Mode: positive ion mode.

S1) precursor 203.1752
58.0656 = 33 C3H8N+
92.0261 = 9
94.0232 = 8
102.0913 = 100 C5H12NO+
116.0705 = 5 C5H10NO2+ (C5H13N lost)
203.1753 = 17 C10H23N2O2+ (precursor)
Identity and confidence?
The ion is C10H23N2O2+. (p = 0.97). Observed at 0.3 min.

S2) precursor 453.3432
96.0804 = 19 C6H10N+
113.1075 = 6 C6H13N2+
114.0914 = 51 C6H12NO+
114.8519 = 3
184.0869 = 3 C11H10N3+
209.1648 = 44 C12H21N2O+
226.1918 = 12 C12H24N3O+
227.1752 = 4 C12H23N2O2+
228.1593 = 12 C12H22NO3+
322.2480 = 36 C18H32N3O2+
404.3278 = 3
435.3326 = 62 C24H43N4O3+ (H2O lost)
436.3367 = 10
453.3430 = 100 C24H45N4O4+ (precursor)
What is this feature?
The ion is C24H45N4O4+. Likely class: Lactams. (p = 0.99). Observed at 2.9 min.

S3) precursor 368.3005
57.0705 = 14 C4H9+
71.0858 = 24 C5H11+
89.0598 = 100 C4H9O2+
133.0860 = 61 C6H13O3+
177.1129 = 9 C8H17O4+
239.1489 = 47 C10H23O6+
351.2767 = 10
Identity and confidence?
C18H42NO6+; most likely C18H38O6 as [M+NH4]+. No structure assigned. (p = 0.97). Observed at 5.4 min.
Candidates for C18H38O6 [M+NH4]+, with the chance of each: 3,6,9,12,15-Pentaoxatricosan-1-ol, CCCCCCCCOCCOCCOCCOCCOCCO: 0.29; CCC(C)CCCCOCCOCCOCCOCCOCCO: 0.11; none of these: 0.60

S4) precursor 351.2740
57.0704 = 19 C4H9+
71.0858 = 25 C5H11+
89.0597 = 100 C4H9O2+
133.0860 = 54 C6H13O3+
177.1126 = 8 C8H17O4+
239.1484 = 15 C10H23O6+
What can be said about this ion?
C18H39O6+; most likely C18H38O6 as [M+H]+. No structure assigned. Likely class: Organooxygen compounds. (p = 0.99). Observed at 5.4 min.
Candidates for C18H38O6 [M+H]+, with the chance of each: 3,6,9,12,15-Pentaoxatricosan-1-ol, CCCCCCCCOCCOCCOCCOCCOCCO: 0.50; CCCCCC(CC)OCCOCCOCCOCCOCCO: 0.04; none of these: 0.46

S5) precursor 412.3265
57.0704 = 15 C4H9+
71.0858 = 26 C5H11+
89.0598 = 100 C4H9O2+
133.0859 = 53 C6H13O3+
177.1125 = 12 C8H17O4+
283.1749 = 26 C12H27O7+
395.2985 = 5
What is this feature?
C20H46NO7+; most likely C20H42O7 as [M+NH4]+. No structure assigned. Likely class: Organooxygen compounds. (p = 0.97). Observed at 5.5 min.
Candidates for C20H42O7 [M+NH4]+, with the chance of each: CCCCCCCCOCCOCCOCCOCCOCCOCCO: 0.47; CCCCC(CC)COCCOCCOCCOCCOCCOCCO: 0.04; none of these: 0.49

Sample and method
Instrument: Q Exactive
Study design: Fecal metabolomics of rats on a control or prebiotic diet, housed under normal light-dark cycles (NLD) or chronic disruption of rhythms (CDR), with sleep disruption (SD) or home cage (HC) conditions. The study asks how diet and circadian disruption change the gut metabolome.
Run type: blank
Project: ONR Primary - Rat - fecal
Repository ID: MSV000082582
